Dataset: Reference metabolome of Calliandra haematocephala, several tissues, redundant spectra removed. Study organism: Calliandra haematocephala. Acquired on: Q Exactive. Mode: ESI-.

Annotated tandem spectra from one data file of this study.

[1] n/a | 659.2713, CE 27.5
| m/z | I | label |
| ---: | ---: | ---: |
| 59.0138 | 9.8 | C2H3O2- |
| 109.0296 | 10.0 | C6H5O2- |
| 125.0245 | 18.1 | C6H5O3- |
| 137.0245 | 18.2 | C7H5O3- |
| 138.0323 | 19.1 | C7H6O3-• |
| 139.0403 | 9.5 | C7H7O3- |
| 165.0192 | 24.7 | C8H5O4- |
| 221.0456 | 8.6 | C11H9O5- |
| 497.3481 | 10.0 |  |
| 659.2707 | 100.0 | C34H43O13- precursor |
Identity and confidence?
C34H43O13-; most likely C34H44O13 as [M-H]-. No structure assigned.

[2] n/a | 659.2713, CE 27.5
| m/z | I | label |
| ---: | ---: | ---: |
| 59.0138 | 9.8 | C2H3O2- |
| 109.0296 | 10.0 | C6H5O2- |
| 125.0245 | 18.1 | C6H5O3- |
| 137.0245 | 18.2 | C7H5O3- |
| 138.0323 | 19.1 | C7H6O3-• |
| 139.0403 | 9.5 | C7H7O3- |
| 165.0192 | 24.7 | C8H5O4- |
| 221.0456 | 8.6 | C11H9O5- |
| 497.3481 | 10.0 |  |
| 659.2707 | 100.0 | C34H43O13- precursor |
What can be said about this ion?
C34H43O13-; most likely C34H44O13 as [M-H]-. No structure assigned.

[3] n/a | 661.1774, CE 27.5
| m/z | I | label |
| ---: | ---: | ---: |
| 59.0138 | 4.8 | C2H3O2- |
| 107.0139 | 8.6 |  |
| 123.0088 | 11.0 |  |
| 125.0245 | 42.2 | C6H5O3- |
| 139.0037 | 4.9 |  |
| 151.0037 | 8.6 |  |
| 168.0063 | 4.4 |  |
| 169.0142 | 53.4 | C7H5O5- |
| 509.1658 | 21.0 | C24H29O12- |
| 661.1769 | 100.0 | C31H33O16- precursor |
Annotation?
C31H33O16-; most likely C31H34O16 as [M-H]-. No structure assigned.
Structure candidates for C31H34O16 [M-H]-, most likely first: COC12CC3(C)OC(O1)C1(COC(=O)c4ccc(O)cc4)C2CC31OC1OC(COC(=O)c2cc(O)c(O)c(O)c2)C(O)C(O)C1O (21%) | none of these (79%)

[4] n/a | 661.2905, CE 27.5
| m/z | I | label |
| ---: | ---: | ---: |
| 122.0612 | 36.9 | C7H8NO- |
| 285.1245 | 60.8 | C16H17N2O3- |
| 307.1091 | 43.2 | C18H15N2O3- |
| 351.0981 | 35.8 | C19H15N2O5- |
| 506.1932 | 33.9 | C27H28N3O7- |
| 538.2191 | 60.1 | C28H32N3O8- |
| 553.2458 | 55.3 |  |
| 597.2349 | 49.9 | C33H33N4O7- (C2H8O2 lost) |
| 629.2617 | 100.0 | C34H37N4O8- (CH4O lost) |
| 661.2882 | 34.2 | C35H41N4O9- precursor |
What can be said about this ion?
C35H41N4O9-; most likely C35H42N4O9 as [M-H]-. No structure assigned.

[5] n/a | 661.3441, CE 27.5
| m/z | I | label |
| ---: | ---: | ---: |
| 59.0138 | 45.2 | C2H3O2- |
| 71.0138 | 43.1 | C3H3O2- |
| 89.0244 | 40.1 | C3H5O3- |
| 101.0244 | 36.2 | C4H5O3- |
| 113.0245 | 17.6 | C5H5O3- |
| 125.0245 | 14.4 | C6H5O3- |
| 235.0821 | 16.4 | C9H15O7- |
| 263.2014 | 100.0 | C17H27O2- |
| 397.1348 | 83.5 | C15H25O12- |
| 415.1454 | 37.7 | C15H27O13- |
Annotation?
Composition C32H53O14-; not identified further.

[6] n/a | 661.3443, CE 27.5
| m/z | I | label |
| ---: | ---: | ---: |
| 59.0138 | 48.4 | C2H3O2- |
| 71.0138 | 44.7 | C3H3O2- |
| 89.0244 | 39.9 | C3H5O3- |
| 101.0245 | 37.1 | C4H5O3- |
| 113.0245 | 19.4 | C5H5O3- |
| 125.0245 | 17.2 | C6H5O3- |
| 235.0822 | 17.3 | C9H15O7- |
| 263.2014 | 100.0 | C17H27O2- |
| 397.1350 | 87.4 | C15H25O12- |
| 415.1456 | 39.8 | C15H27O13- |
Identity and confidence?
Composition C32H53O14-; not identified further.

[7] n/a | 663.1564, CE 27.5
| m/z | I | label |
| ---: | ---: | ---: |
| 107.0139 | 11.8 |  |
| 123.0090 | 11.1 |  |
| 125.0245 | 51.9 | C6H5O3- |
| 139.0039 | 5.6 |  |
| 140.0116 | 5.3 |  |
| 151.0037 | 7.9 |  |
| 168.0063 | 7.2 | C7H4O5-• |
| 169.0143 | 61.1 | C7H5O5- |
| 511.1450 | 21.2 | C23H27O13- |
| 663.1564 | 100.0 | C30H31O17- precursor |
What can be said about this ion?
C30H31O17-; most likely C30H32O17 as [M-H]-. No structure assigned.

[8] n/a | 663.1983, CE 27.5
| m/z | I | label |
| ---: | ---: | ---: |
| 73.0295 | 14.5 | C3H5O2- |
| 85.0295 | 26.3 | C4H5O2- |
| 87.0087 | 100.0 | C3H3O3- |
| 97.0295 | 17.9 | C5H5O2- |
| 103.0401 | 11.4 | C4H7O3- |
| 115.0037 | 10.0 | C4H3O4- |
| 175.0247 | 80.0 | C6H7O6- |
| 217.0350 | 16.8 | C8H9O7- |
| 303.0719 | 43.6 | C12H15O9- |
| 321.0825 | 23.5 | C12H17O10- |
Which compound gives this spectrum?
Ion formula probably C24H39O21-. Class: Organooxygen compounds.

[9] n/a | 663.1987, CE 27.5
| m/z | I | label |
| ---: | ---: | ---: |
| 73.0295 | 12.7 | C3H5O2- |
| 85.0295 | 28.1 | C4H5O2- |
| 87.0088 | 100.0 | C3H3O3- |
| 97.0295 | 18.6 | C5H5O2- |
| 103.0401 | 12.2 | C4H7O3- |
| 115.0037 | 10.0 | C4H3O4- |
| 175.0247 | 76.5 | C6H7O6- |
| 217.0349 | 20.3 | C8H9O7- |
| 303.0720 | 42.3 | C12H15O9- |
| 321.0829 | 28.3 | C12H17O10- |
Identity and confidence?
Ion formula probably C24H39O21-.

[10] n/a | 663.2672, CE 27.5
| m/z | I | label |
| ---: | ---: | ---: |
| 59.0138 | 17.6 | C2H3O2- |
| 145.0871 | 22.8 | C7H13O3- |
| 201.1035 | 18.0 | C12H13N2O- |
| 229.0981 | 22.0 | C13H13N2O2- |
| 301.1192 | 27.0 | C16H17N2O4- |
| 319.1298 | 100.0 | C16H19N2O5- |
| 545.2402 | 19.4 |  |
| 587.2505 | 61.7 | C32H35N4O7- (C2H4O3 lost) |
| 631.2406 | 78.9 | C33H35N4O9- (CH4O lost) |
| 663.2670 | 50.5 | C34H39N4O10- precursor |
Which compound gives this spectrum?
C34H39N4O10-; most likely C34H40N4O10 as [M-H]-. No structure assigned.

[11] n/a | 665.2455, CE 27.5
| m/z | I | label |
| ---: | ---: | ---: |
| 59.0138 | 13.3 | C2H3O2- |
| 99.0089 | 15.6 | C4H3O3- |
| 123.0091 | 10.1 |  |
| 125.0245 | 40.7 | C6H5O3- |
| 169.0143 | 46.3 | C7H5O5- |
| 211.0251 | 21.3 | C9H7O6- |
| 271.0460 | 22.3 | C11H11O8- |
| 453.2131 | 22.2 | C23H33O9- |
| 605.2254 | 9.6 | C30H37O13- (C2H4O2 lost) |
| 665.2453 | 100.0 | C32H41O15- precursor |
Identity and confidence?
Composition C32H41O15-; not identified further.

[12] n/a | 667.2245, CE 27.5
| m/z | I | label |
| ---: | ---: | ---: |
| 59.0138 | 38.8 | C2H3O2- |
| 99.0815 | 15.6 | C6H11O- |
| 125.0244 | 14.4 | C6H5O3- |
| 127.0763 | 10.0 | C7H11O2- |
| 145.0870 | 100.0 | C7H13O3- |
| 146.0903 | 3.3 |  |
| 167.0346 | 7.8 | C8H7O4- |
| 169.0143 | 11.8 | C7H5O5- |
| 187.0976 | 47.3 | C9H15O4- |
| 273.0765 | 13.4 | C15H13O5- |
Annotation?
Ion formula probably C31H39O16-.
